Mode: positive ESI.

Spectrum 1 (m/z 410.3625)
strong (>30%): 168.175 [C11H22N+] 268.227 [C16H30NO2+] 410.362 [C25H48NO3+ (precursor)]
medium (5-30%): 81.070 [C6H9+] 83.086 [C6H11+] 89.060 93.070 [C7H9+] 95.086 [C7H11+] 97.102 [C7H13+] 109.101 [C8H13+] 133.086 195.122 236.200 368.352 392.353 [C25H46NO2+ (loss of H2O)]
weak (<5%): 83.049 86.096 110.857 111.117 121.101 [C9H13+] 123.117 125.096 [C8H13O+] 131.832 135.116 142.159 196.925 197.130 382.369
Interpretation: Composition C25H48NO3+; not identified further. Estimated probability 0.93. Eluted at 916 s.

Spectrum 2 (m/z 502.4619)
strong (>30%): 133.101 [C10H13+] 150.128 [C10H16N+]
medium (5-30%): 105.070 [C8H9+] 107.086 [C8H11+] 165.127 [C11H17O+] 182.154 [C11H20NO+] 470.435 [C32H56NO+ (loss of CH4O)] 502.462 [C33H60NO2+ (precursor)]
weak (<5%): 81.070 83.086 91.055 93.070 95.086 108.081 119.086 121.101 [C9H13+] 147.117 338.342 [C22H44NO+] 348.326
Interpretation: Ion formula probably C33H60NO2+. Estimated probability 0.86. Eluted at 918 s.

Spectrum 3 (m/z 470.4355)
strong (>30%): 133.101 [C10H13+] 150.128 [C10H16N+]
medium (5-30%): 105.070 [C8H9+] 107.086 [C8H11+] 470.436 [C32H56NO+ (precursor)]
weak (<5%): 81.071 91.055 93.070 94.066 [C6H8N+] 95.086 97.102 119.086 131.086 135.117 150.055 150.091 270.243 348.325
Interpretation: Ion formula probably C32H56NO+. Estimated probability 0.72. May be an in-source fragment of scan 2. Eluted at 918 s.

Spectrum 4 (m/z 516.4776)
strong (>30%): 93.070 [C7H9+] 133.101 [C10H13+] 151.112 [C10H15O+] 168.138 [C10H18NO+] 516.480 [C34H62NO2+ (precursor)]
medium (5-30%): 81.071 [C6H9+] 83.086 [C6H11+] 91.055 [C7H7+] 95.050 [C6H7O+] 95.086 [C7H11+] 97.102 [C7H13+] 98.097 [C6H12N+] 105.070 [C8H9+] 107.086 [C8H11+] 109.102 [C8H13+] 110.097 [C7H12N+] 111.117 [C8H15+] 119.086 [C9H11+] 121.102 [C9H13+] 123.081 [C8H11O+] 136.112 [C9H14N+] 138.091 [C8H12NO+] 150.128 [C10H16N+] 161.132 [C12H17+] 179.143 [C12H19O+] 196.133 [C11H18NO2+] 196.170 [C12H22NO+] 366.372
Interpretation: Ion formula probably C34H62NO2+. Estimated probability 0.78. Eluted at 919 s.

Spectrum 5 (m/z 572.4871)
strong (>30%): 81.070 [C6H9+] 83.086 [C6H11+] 95.086 [C7H11+] 97.102 [C7H13+] 245.226 [C18H29+] 263.237 [C18H31O+] 281.248 [C18H33O2+] 299.258 [C18H35O3+] 313.273
medium (5-30%): 93.070 [C7H9+] 107.086 [C8H11+] 109.101 [C8H13+] 111.117 [C8H15+] 119.086 [C9H11+] 121.102 [C9H13+] 123.117 [C9H15+] 125.132 [C9H17+] 133.101 [C10H13+] 135.117 [C10H15+] 141.127 [C9H17O+] 147.117 [C11H15+] 155.143 [C10H19O+] 161.133 [C12H17+] 175.148 [C13H19+] 193.158 [C13H21O+] 235.170 [C15H23O2+] 243.195 [C14H27O3+] 252.196 [C15H26NO2+]
Interpretation: Ion C33H66NO6+, likely [M+NH4]+ of C33H62O6; structure open. Estimated probability 0.99. Eluted at 920 s.

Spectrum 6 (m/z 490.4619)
strong (>30%): 152.143 [C10H18N+] 170.154 [C10H20NO+]
medium (5-30%): 93.070 [C7H9+] 107.086 [C8H11+] 133.101 [C10H13+] 135.117 [C10H15+] 151.112 [C10H15O+] 153.127 [C10H17O+] 168.138 [C10H18NO+] 340.357 490.465 [C32H60NO2+ (precursor)]
weak (<5%): 79.055 81.071 [C6H9+] 83.050 83.086 95.086 97.065 97.102 98.097 [C6H12N+] 109.102 [C8H13+] 110.097 121.101 138.128 152.107 338.341
Interpretation: The ion is best explained as C32H60NO2+. Eluted at 928 s.

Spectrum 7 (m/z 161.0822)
strong (>30%): 120.056 [C6H6N3+ (loss of C2H3N)] 121.064 [C6H7N3+•] 161.082 [C8H9N4+ (precursor)]
medium (5-30%): 79.030 [C4H3N2+ (loss of C4H6N2)] 93.045 [C5H5N2+ (loss of C3H4N2)] 134.071 [C7H8N3+ (loss of HCN)] 138.066
weak (<5%): 105.070 107.061 119.061
Interpretation: Composition C8H9N4+; not identified further. Estimated probability 1.00. Eluted at 935 s.

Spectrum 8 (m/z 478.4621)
strong (>30%): 81.071 [C6H9+] 123.117 [C9H15+] 158.154 [C9H20NO+] 338.342 [C22H44NO+]
medium (5-30%): 79.055 [C6H7+] 83.086 [C6H11+] 95.086 [C7H11+] 97.102 [C7H13+] 107.086 [C8H11+] 109.102 [C8H13+] 114.092 [C6H12NO+] 121.101 [C9H13+] 126.091 [C7H12NO+] 135.117 [C10H15+] 140.143 [C9H18N+] 141.128 [C9H17O+] 158.118 [C8H16NO2+] 303.303 321.315 [C22H41O+] 478.465 [C31H60NO2+ (precursor)]
weak (<5%): 85.065 85.102 [C6H13+] 111.081 [C7H11O+] 111.117 139.112 149.132 [C11H17+] 186.149 249.222
Interpretation: Ion formula probably C31H60NO2+. Estimated probability 0.57. Eluted at 936 s.

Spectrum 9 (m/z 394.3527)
strong (>30%): 89.060 133.086 195.123 [C8H19O5+]
medium (5-30%): 107.071 [C4H11O3+] 151.096 [C6H15O4+] 177.112
weak (<5%): 85.102 87.045 130.086 377.325
Interpretation: Ion C21H48NO5+, likely [M+NH4]+ of C21H44O5; structure open. Estimated probability 0.98. Eluted at 946 s.
Candidates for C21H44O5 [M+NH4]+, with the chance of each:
2-[2-[2-(2-tridecoxyethoxy)ethoxy]ethoxy]ethanol, CCCCCCCCCCCCCOCCOCCOCCOCCO: 13%
2-[2-[2-(2-tridecan-7-yloxyethoxy)ethoxy]ethoxy]ethanol, CCCCCCC(CCCCCC)OCCOCCOCCOCCO: 6%
CCCCCCCCCCCC(C)OCCOCCOCCOCCO (in silico): 4%
something else: 77%

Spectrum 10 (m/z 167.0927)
strong (>30%): 125.082 [C5H9N4+ (loss of C2H2O)]
medium (5-30%): 109.076 [C6H9N2+ (loss of CH2N2O)] 124.087 [C6H10N3+ (loss of HNCO)] 126.103 150.103 167.092 [C7H11N4O+ (precursor)]
weak (<5%): 82.066 83.061 85.077 98.072 102.957 111.092 112.087 125.972 138.102
Interpretation: Ion C7H11N4O+, likely [M+H]+ of C7H10N4O; structure open. Class: Organonitrogen compounds. Estimated probability 0.93. Eluted at 953 s.
Candidates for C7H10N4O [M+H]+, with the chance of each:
CC(=O)Nc1nc(C)nc(C)n1 (in silico): 6%
CC(=O)Nc1nnc(C)c(C)n1 (in silico): 5%
N-[6-(methylamino)pyrimidin-4-yl]acetamide, CNc1cc(NC(C)=O)ncn1: 4%
something else: 85%

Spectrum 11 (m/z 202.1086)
strong (>30%): 161.082 [C8H9N4+ (loss of C2H3N)] 202.108 [C10H12N5+ (precursor)]
medium (5-30%): 79.030 [C4H3N2+] 93.045 [C5H5N2+] 120.056 [C6H6N3+ (loss of C4H6N2)] 121.064 132.967 134.071 [C7H8N3+ (loss of C3H4N2)] 162.090 175.098 [C9H11N4+ (loss of HCN)] 179.093
weak (<5%): 95.061 114.956 119.060 138.066 178.960
Interpretation: Composition C10H12N5+; not identified further. Estimated probability 0.99. Eluted at 960 s.

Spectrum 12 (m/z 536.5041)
strong (>30%): 262.253 [C18H32N+]
medium (5-30%): 94.066 [C6H8N+] 250.253 [C17H32N+] 280.263 [C18H34NO+] 518.494 [C34H64NO2+ (loss of H2O)]
weak (<5%): 81.071 82.066 93.070 95.086 96.081 107.086 119.086 121.101 133.101 256.263 318.792 336.803 381.801 489.807 500.483
Interpretation: Ion C34H66NO3+, likely [M+H]+ of C34H65NO3; structure open. Estimated probability 0.96. Eluted at 961 s.

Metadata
Source given for the study: Microbiota
MS platform: Q Exactive
Material: coral reef dissolved organic matter
Method: Q Exactive
Data set: 190325 TX CU18 MCSMAC MeOH H20 FA
Keywords: DOM, Coral Reef
